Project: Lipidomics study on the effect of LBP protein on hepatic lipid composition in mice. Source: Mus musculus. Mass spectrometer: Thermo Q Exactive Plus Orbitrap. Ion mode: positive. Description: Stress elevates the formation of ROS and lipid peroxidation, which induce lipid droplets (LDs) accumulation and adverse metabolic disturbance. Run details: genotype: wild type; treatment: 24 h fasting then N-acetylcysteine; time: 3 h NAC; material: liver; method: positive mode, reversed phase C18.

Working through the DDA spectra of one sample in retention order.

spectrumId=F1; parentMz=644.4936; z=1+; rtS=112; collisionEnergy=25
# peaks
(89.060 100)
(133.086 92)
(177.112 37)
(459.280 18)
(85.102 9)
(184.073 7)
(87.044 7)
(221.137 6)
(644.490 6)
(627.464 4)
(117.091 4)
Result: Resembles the [M+NH4]+ spectrum of Polidocanol (CCCCCCCCCCCCOCCOCCOCCOCCOCCOCCOCCOCCOCCO, m/z 600.4681); the precursor differs by +C2H4O. Ion C32H70NO11+, neutral C32H66O11. The scaffold is a hypothesis.
Peak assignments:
  m/z 85.102 C6H13+
  m/z 87.044 C4H7O2+
  m/z 89.060 C4H9O2+
  m/z 117.091 C6H13O2+
  m/z 133.086 C6H13O3+
  m/z 177.112 C8H17O4+
  m/z 459.280 C20H43O11+
  m/z 644.490 C32H70NO11+ (precursor)

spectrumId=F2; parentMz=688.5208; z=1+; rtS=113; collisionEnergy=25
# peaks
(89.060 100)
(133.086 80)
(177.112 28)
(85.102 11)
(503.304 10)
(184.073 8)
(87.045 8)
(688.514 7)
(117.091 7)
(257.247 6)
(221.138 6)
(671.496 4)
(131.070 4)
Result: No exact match. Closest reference: Polidocanol, CCCCCCCCCCCCOCCOCCOCCOCCOCCOCCOCCOCCOCCO ([M+NH4]+ 600.4681), shifted by +88.0524 (+C4H8O2). Formula C34H70O12, [M+NH4]+. The formula is firmer than the structure.
Peak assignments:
  m/z 85.102 C6H13+
  m/z 87.045 C4H7O2+
  m/z 89.060 C4H9O2+
  m/z 117.091 C6H13O2+
  m/z 131.070 C6H11O3+
  m/z 133.086 C6H13O3+
  m/z 177.112 C8H17O4+
  m/z 221.138 C10H21O5+
  m/z 257.247 C16H33O2+
  m/z 671.496 C34H71O12+ (loss of NH3)
  m/z 688.514 C34H74NO12+ (precursor)

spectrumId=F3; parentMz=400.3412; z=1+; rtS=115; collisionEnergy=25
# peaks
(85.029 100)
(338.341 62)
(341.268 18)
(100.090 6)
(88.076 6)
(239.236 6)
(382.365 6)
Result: Composition C23H46NO4+; not identified further. Likely class: Fatty Acyls.
Peak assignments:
  m/z 85.029 C4H5O2+
  m/z 88.076 C4H10NO+
  m/z 239.236 C16H31O+
  m/z 338.341 C22H44NO+ (loss of CH2O3)
  m/z 341.268 C20H37O4+ (loss of C3H9N)

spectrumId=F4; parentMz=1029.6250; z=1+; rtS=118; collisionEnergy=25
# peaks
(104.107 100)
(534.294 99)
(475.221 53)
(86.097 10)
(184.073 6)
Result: Composition C48H100KN2O14P2+; not identified further. Another ion of the same compound would help confirm this.
Peak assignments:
  m/z 86.097 C5H12N+
  m/z 104.107 C5H14NO+

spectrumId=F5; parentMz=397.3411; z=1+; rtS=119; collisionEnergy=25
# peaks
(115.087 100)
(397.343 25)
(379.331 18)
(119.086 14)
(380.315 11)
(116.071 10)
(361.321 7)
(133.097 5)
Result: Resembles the [M+H]+ spectrum of a known compound (CCCCCCCCCCCCCCCCCC(=O)NC(CCCN)C(=O)O, m/z 399.3581); the precursor differs by -H2. Ion C23H45N2O3+, neutral C23H44N2O3. Most simply two fewer hydrogens (one more ring or double bond), position undetermined. The link is tentative.
Peak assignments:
  m/z 115.087 C5H11N2O+
  m/z 116.071 C5H10NO2+
  m/z 133.097 C5H13N2O2+
  m/z 361.321 C23H41N2O+ (loss of 2 H2O)
  m/z 379.331 C23H43N2O2+ (loss of H2O)
  m/z 380.315 C23H42NO3+ (loss of NH3)
  m/z 397.343 C23H45N2O3+ (precursor)

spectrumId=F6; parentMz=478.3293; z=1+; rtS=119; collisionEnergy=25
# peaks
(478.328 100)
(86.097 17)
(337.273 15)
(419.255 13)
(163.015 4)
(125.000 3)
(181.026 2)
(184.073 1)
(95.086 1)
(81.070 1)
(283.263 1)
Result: Composition C24H49NO6P+; not identified further. Possibly formed in the source.
Peak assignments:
  m/z 81.070 C6H9+
  m/z 86.097 C5H12N+
  m/z 95.086 C7H11+
  m/z 125.000 C2H6O4P+
  m/z 163.015 C5H8O4P+
  m/z 181.026 C5H10O5P+
  m/z 184.073 C5H15NO4P+
  m/z 283.263 C18H35O2+
  m/z 337.273 C21H37O3+
  m/z 419.255 C21H40O6P+ (loss of C3H9N)
  m/z 478.328 C24H49NO6P+ (precursor)

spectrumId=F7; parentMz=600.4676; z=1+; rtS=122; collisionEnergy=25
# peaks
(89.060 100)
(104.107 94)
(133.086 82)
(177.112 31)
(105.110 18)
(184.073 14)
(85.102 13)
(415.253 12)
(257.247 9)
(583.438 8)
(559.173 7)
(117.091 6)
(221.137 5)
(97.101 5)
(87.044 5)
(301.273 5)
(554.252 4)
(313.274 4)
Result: Composition C30H66NO10+; not identified further.
Peak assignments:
  m/z 85.102 C6H13+
  m/z 87.044 C4H7O2+
  m/z 89.060 C4H9O2+
  m/z 97.101 C7H13+
  m/z 117.091 C6H13O2+
  m/z 133.086 C6H13O3+
  m/z 177.112 C8H17O4+
  m/z 184.073 C9H12O4+•
  m/z 313.274 C19H37O3+
  m/z 415.253 C18H39O10+

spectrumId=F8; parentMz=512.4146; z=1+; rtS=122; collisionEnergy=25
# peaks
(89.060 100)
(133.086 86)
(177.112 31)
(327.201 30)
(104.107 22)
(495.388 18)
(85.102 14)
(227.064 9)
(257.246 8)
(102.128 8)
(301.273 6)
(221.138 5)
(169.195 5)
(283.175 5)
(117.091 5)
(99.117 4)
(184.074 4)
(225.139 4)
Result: Composition C26H58NO8+; not identified further.
Peak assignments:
  m/z 85.102 C6H13+
  m/z 89.060 C4H9O2+
  m/z 99.117 C7H15+
  m/z 117.091 C6H13O2+
  m/z 133.086 C6H13O3+
  m/z 169.195 C12H25+
  m/z 177.112 C8H17O4+
  m/z 221.138 C10H21O5+
  m/z 283.175 C12H27O7+
  m/z 327.201 C14H31O8+
  m/z 495.388 C26H55O8+ (loss of NH3)

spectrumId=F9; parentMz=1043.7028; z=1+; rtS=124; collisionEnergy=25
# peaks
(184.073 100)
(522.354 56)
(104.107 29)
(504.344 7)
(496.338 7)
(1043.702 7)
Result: Composition C52H105N2O14P2+; not identified further. Likely class: Glycerophospholipids.
Peak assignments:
  m/z 104.107 C5H14NO+
  m/z 184.073 C5H15NO4P+
  m/z 504.344 C26H51NO6P+
  m/z 1043.702 C52H105N2O14P2+ (precursor)

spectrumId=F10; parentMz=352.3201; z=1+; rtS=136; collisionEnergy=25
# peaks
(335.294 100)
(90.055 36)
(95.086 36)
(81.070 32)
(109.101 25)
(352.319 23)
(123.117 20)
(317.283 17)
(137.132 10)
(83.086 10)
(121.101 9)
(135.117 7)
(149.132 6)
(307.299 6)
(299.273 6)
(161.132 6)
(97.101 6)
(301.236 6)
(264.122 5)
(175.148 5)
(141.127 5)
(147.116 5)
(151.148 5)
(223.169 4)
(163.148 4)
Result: Composition C22H42NO2+; not identified further.
Peak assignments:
  m/z 81.070 C6H9+
  m/z 83.086 C6H11+
  m/z 90.055 C3H8NO2+
  m/z 95.086 C7H11+
  m/z 97.101 C7H13+
  m/z 109.101 C8H13+
  m/z 121.101 C9H13+
  m/z 123.117 C9H15+
  m/z 135.117 C10H15+
  m/z 137.132 C10H17+
  m/z 141.127 C9H17O+
  m/z 147.116 C11H15+
  m/z 149.132 C11H17+
  m/z 151.148 C11H19+
  m/z 161.132 C12H17+
  m/z 163.148 C12H19+
  m/z 175.148 C13H19+
  m/z 299.273 C22H35+ (loss of 2 H2O + NH3)
  m/z 307.299 C21H39O+ (loss of CH3NO)
  m/z 317.283 C22H37O+ (loss of H2O + NH3)
  m/z 335.294 C22H39O2+ (loss of NH3)
  m/z 352.319 C22H42NO2+ (precursor)

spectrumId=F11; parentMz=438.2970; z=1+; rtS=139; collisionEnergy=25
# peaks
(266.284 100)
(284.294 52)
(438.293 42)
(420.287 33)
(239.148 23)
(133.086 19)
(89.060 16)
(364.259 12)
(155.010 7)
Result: [M+H]+ of C21H44NO6P. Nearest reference: LPE O-16:1; the fit is partial.
Peak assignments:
  m/z 155.010 C3H8O5P+
  m/z 266.284 C18H36N+
  m/z 284.294 C18H38NO+
  m/z 420.287 C21H43NO5P+ (loss of H2O)

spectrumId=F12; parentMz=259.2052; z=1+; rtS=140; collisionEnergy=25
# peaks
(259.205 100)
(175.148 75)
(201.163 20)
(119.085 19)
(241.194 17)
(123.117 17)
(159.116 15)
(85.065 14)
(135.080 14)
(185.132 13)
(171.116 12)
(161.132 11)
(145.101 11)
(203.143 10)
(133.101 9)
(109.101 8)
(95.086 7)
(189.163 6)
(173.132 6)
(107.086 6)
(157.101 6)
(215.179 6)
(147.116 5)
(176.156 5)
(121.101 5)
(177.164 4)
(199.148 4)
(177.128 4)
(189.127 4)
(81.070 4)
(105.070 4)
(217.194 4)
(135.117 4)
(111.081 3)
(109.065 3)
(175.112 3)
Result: Composition C18H27O+; not identified further.
Peak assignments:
  m/z 81.070 C6H9+
  m/z 85.065 C5H9O+
  m/z 95.086 C7H11+
  m/z 105.070 C8H9+
  m/z 107.086 C8H11+
  m/z 109.065 C7H9O+
  m/z 109.101 C8H13+
  m/z 111.081 C7H11O+
  m/z 119.085 C9H11+
  m/z 121.101 C9H13+
  m/z 123.117 C9H15+
  m/z 133.101 C10H13+
  m/z 135.080 C9H11O+
  m/z 135.117 C10H15+
  m/z 145.101 C11H13+
  m/z 147.116 C11H15+
  m/z 157.101 C12H13+
  m/z 159.116 C12H15+
  m/z 161.132 C12H17+ (loss of C6H10O)
  m/z 171.116 C13H15+ (loss of C5H12O)
  m/z 175.112 C12H15O+ (loss of C6H12)
  m/z 175.148 C13H19+ (loss of C5H8O)
  m/z 177.128 C12H17O+ (loss of C6H10)
  m/z 177.164 C13H21+ (loss of C5H6O)
  m/z 185.132 C14H17+ (loss of C4H10O)
  m/z 189.163 C14H21+ (loss of C4H6O)
  m/z 199.148 C15H19+ (loss of C3H8O)
  m/z 201.163 C15H21+ (loss of C3H6O)
  m/z 203.143 C14H19O+ (loss of C4H8)
  m/z 215.179 C16H23+ (loss of C2H4O)
  m/z 241.194 C18H25+ (loss of H2O)
  m/z 259.205 C18H27O+ (precursor)

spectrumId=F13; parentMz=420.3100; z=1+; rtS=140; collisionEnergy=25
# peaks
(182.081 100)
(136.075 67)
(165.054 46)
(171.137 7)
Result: [M+H]+, C25H41NO4, CCCCCCCCCCCCCCCC(=O)NC(Cc1ccc(O)cc1)C(=O)O, Tyr-C16:0 [level 2] Chain isomers are possible.
Peak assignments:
  m/z 136.075 C8H10NO+
  m/z 165.054 C9H9O3+
  m/z 182.081 C9H12NO3+

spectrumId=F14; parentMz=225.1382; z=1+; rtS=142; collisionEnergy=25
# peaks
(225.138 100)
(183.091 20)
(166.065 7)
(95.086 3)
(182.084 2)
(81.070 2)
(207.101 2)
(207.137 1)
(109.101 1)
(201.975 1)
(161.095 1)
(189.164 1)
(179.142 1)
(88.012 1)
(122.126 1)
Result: Likely formula C15H16N2 ([M+H]+, ion C15H17N2+).
Peak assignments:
  m/z 81.070 C6H9+
  m/z 95.086 C7H11+
  m/z 109.101 C8H13+
  m/z 166.065 C12H8N+ (loss of C3H9N)
  m/z 182.084 C12H10N2+•
  m/z 183.091 C12H11N2+ (loss of C3H6)
  m/z 225.138 C15H17N2+ (precursor)

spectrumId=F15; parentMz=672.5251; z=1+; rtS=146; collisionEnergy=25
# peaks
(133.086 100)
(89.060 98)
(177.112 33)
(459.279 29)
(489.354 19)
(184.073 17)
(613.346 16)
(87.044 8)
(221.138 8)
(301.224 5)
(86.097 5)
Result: Likely formula C34H70O11 ([M+NH4]+, ion C34H74NO11+).
Possible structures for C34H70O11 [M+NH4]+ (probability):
  CCCCCCCCCCCCCCOCCOCCOCCOCCOCCOCCOCCOCCOCCOCCO: 0.28
  CCCCCCCCCCCCC(C)OCCOCCOCCOCCOCCOCCOCCOCCOCCOCCO (in silico): 0.05
  something else: 0.67
Peak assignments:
  m/z 87.044 C4H7O2+
  m/z 89.060 C4H9O2+
  m/z 133.086 C6H13O3+
  m/z 177.112 C8H17O4+
  m/z 184.073 C9H12O4+•
  m/z 221.138 C10H21O5+
  m/z 459.279 C20H43O11+

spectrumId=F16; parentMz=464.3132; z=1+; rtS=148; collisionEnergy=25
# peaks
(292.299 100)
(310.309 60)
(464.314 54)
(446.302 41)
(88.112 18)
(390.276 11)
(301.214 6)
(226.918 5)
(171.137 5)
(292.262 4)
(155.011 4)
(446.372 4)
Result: [M+H]+ of LPE O-18:2, C23H46NO6P.
Peak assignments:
  m/z 88.112 C5H14N+
  m/z 155.011 C3H8O5P+
  m/z 292.299 C20H38N+
  m/z 390.276 C20H41NO4P+ (loss of C3H6O2)
  m/z 446.302 C23H45NO5P+ (loss of H2O)
  m/z 464.314 C23H47NO6P+ (precursor)

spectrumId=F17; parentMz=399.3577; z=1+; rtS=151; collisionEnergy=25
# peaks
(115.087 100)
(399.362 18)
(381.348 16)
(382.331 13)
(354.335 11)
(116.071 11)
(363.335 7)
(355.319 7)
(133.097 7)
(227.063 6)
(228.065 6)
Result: Likely formula C23H46N2O3 ([M+H]+, ion C23H47N2O3+).
Possible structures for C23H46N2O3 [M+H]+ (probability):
  5-amino-2-(octadecanoylamino)pentanoic acid, CCCCCCCCCCCCCCCCCC(=O)NC(CCCN)C(=O)O: 0.29
  something else: 0.71
Peak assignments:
  m/z 115.087 C5H11N2O+
  m/z 116.071 C5H10NO2+
  m/z 133.097 C5H13N2O2+
  m/z 381.348 C23H45N2O2+ (loss of H2O)
  m/z 382.331 C23H44NO3+ (loss of NH3)
  m/z 399.362 C23H47N2O3+ (precursor)

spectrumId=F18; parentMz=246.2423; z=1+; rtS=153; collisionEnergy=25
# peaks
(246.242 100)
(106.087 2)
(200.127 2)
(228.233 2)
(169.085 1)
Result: Composition C14H32NO2+; not identified further.
Possible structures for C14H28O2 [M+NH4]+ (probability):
  Myristic acid, CCCCCCCCCCCCCC(=O)O: 0.30
  something else: 0.70
Peak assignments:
  m/z 106.087 C4H12NO2+
  m/z 228.233 C14H30NO+ (loss of H2O)
  m/z 246.242 C14H32NO2+ (precursor)
